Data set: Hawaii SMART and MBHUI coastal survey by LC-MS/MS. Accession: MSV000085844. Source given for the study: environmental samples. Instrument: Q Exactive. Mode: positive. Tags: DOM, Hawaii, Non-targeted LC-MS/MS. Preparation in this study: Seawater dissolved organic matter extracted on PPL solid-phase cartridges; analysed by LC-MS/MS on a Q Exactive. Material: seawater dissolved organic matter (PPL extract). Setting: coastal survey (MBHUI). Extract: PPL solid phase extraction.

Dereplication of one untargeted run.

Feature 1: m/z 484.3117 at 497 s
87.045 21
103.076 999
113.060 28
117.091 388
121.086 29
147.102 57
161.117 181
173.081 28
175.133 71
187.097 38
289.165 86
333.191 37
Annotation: Likely formula C22H42O10 ([M+NH4]+, ion C22H46NO10+). Estimated probability 0.96.
Fragment ions: m/z 175.133 C9H19O3+ | m/z 161.117 C8H17O3+ | m/z 147.102 C7H15O3+ | m/z 117.091 C6H13O2+ | m/z 103.076 C5H11O2+

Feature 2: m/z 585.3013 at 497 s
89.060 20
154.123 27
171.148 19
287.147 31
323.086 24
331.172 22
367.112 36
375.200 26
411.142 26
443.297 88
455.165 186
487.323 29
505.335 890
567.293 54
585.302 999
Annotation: Not annotated.

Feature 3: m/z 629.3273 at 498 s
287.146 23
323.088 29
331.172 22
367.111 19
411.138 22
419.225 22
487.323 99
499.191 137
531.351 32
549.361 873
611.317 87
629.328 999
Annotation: Not annotated.

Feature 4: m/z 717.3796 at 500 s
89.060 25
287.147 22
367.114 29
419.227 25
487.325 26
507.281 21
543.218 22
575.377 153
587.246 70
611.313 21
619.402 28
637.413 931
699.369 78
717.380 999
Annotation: Unknown.

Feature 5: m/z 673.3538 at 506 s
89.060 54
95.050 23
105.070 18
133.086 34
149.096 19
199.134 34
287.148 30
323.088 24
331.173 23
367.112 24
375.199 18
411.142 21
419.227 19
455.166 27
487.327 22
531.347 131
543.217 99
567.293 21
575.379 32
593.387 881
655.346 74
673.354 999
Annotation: Not annotated.

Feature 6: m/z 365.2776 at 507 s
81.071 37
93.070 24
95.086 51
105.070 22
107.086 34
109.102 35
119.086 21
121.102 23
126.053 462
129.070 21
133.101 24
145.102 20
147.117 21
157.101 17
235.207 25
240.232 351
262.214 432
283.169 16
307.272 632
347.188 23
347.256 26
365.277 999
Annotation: Lauramidopropyl betaine, CCCCCCCCCCCC(=O)NCCC[N+](C)(C)CC(=O)[O-] or a close isomer (C19H38N2O3, [M+Na]+). Estimated probability 0.91.
Fragment ions: m/z 365.277 precursor | m/z 307.272 C17H36N2NaO+ | m/z 262.214 C15H29NNaO+ | m/z 240.232 C15H30NO+ | m/z 126.053 C4H9NNaO2+ | m/z 109.102 C8H13+ | m/z 107.086 C8H11+ | m/z 95.086 C7H11+ | m/z 81.071 C6H9+
Candidates for C19H38N2O3 [M+Na]+, with the chance of each: Lauramidopropyl betaine, CCCCCCCCCCCC(=O)NCCC[N+](C)(C)CC(=O)[O-] (0.91) | none of these (0.09)

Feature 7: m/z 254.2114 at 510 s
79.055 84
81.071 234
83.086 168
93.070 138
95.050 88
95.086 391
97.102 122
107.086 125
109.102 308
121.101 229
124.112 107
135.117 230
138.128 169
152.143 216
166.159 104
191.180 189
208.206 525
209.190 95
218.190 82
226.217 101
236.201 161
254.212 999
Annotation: Ion formula C15H28NO2+; adduct and structure open. Estimated probability 0.99.
Fragment ions: m/z 254.212 precursor | m/z 236.201 C15H26NO+ | m/z 226.217 C14H28NO+ | m/z 218.190 C15H24N+ | m/z 209.190 C14H25O+ | m/z 208.206 C14H26N+ | m/z 191.180 C14H23+ | m/z 166.159 C11H20N+ | m/z 152.143 C10H18N+ | m/z 138.128 C9H16N+ | m/z 135.117 C10H15+ | m/z 124.112 C8H14N+ | m/z 121.101 C9H13+ | m/z 109.102 C8H13+ | m/z 107.086 C8H11+ | m/z 97.102 C7H13+ | m/z 95.086 C7H11+ | m/z 95.050 C6H7O+ | m/z 93.070 C7H9+ | m/z 83.086 C6H11+ | m/z 81.071 C6H9+ | m/z 79.055 C6H7+

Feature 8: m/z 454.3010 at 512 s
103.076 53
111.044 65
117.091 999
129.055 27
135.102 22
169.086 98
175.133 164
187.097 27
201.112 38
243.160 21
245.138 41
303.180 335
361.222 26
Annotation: Likely formula C21H40O9 ([M+NH4]+, ion C21H44NO9+). Estimated probability 0.98.
Fragment ions: m/z 245.138 C12H21O5+ | m/z 175.133 C9H19O3+ | m/z 169.086 C9H13O3+ | m/z 117.091 C6H13O2+ | m/z 111.044 C6H7O2+ | m/z 103.076 C5H11O2+
